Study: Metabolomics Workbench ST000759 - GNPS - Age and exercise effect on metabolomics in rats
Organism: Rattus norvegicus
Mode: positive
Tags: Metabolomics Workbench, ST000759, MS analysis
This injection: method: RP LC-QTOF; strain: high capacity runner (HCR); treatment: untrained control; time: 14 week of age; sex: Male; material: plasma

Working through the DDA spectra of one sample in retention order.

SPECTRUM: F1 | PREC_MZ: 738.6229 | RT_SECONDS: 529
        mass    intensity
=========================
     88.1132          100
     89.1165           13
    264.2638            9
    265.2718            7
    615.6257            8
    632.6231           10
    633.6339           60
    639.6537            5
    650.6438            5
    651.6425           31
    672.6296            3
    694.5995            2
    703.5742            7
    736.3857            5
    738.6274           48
Not annotated.

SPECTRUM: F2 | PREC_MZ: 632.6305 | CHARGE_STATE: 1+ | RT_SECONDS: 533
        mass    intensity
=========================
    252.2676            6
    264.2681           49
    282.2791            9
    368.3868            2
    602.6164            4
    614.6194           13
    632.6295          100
Composition C42H82NO2+; not identified further. Class: Sphingolipids.
Assigned peaks: 632.6295 C42H82NO2+ precursor; 614.6194 C42H80NO+ loss of H2O; 368.3868 C24H50NO+; 282.2791 C18H36NO+; 264.2681 C18H34N+; 252.2676 C17H34N+

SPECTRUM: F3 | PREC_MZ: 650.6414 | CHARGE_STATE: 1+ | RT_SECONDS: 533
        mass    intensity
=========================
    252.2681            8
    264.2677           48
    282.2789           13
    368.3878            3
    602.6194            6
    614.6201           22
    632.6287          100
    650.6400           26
[M+H]+ of Cer 18:1;O2/24:0, C42H83NO3 (rule-based lipid annotation).
Assigned peaks: 650.6400 C42H84NO3+ precursor; 614.6201 C42H80NO+ loss of 2 H2O; 602.6194 C41H80NO+ loss of CH4O2; 282.2789 C18H36NO+; 264.2677 C18H34N+; 252.2681 C17H34N+

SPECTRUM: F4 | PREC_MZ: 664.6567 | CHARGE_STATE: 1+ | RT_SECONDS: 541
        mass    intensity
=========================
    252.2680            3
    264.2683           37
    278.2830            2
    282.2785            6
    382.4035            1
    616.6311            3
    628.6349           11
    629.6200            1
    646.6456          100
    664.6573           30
Head-group and chain ions give ceramide: Cer 18:1;O2/25:0, C43H85NO3, [M+H]+.
Assigned peaks: 664.6573 C43H86NO3+ precursor; 646.6456 C43H84NO2+ loss of H2O; 628.6349 C43H82NO+ loss of 2 H2O; 282.2785 C18H36NO+; 264.2683 C18H34N+

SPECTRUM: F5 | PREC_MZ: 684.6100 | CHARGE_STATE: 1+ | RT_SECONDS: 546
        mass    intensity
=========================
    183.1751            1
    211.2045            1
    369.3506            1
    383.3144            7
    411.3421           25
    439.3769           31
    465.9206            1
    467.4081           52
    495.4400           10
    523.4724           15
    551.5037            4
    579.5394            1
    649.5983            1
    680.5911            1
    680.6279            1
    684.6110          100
Level 3: TG 38:0 | C41H78O6 | [M+NH4]+.
Assigned peaks: 684.6110 C41H82NO6+ precursor; 551.5037 C35H67O4+ loss of C6H15NO2; 523.4724 C33H63O4+ loss of C8H19NO2; 495.4400 C31H59O4+ loss of C10H23NO2; 467.4081 C29H55O4+; 439.3769 C27H51O4+; 383.3144 C23H43O4+
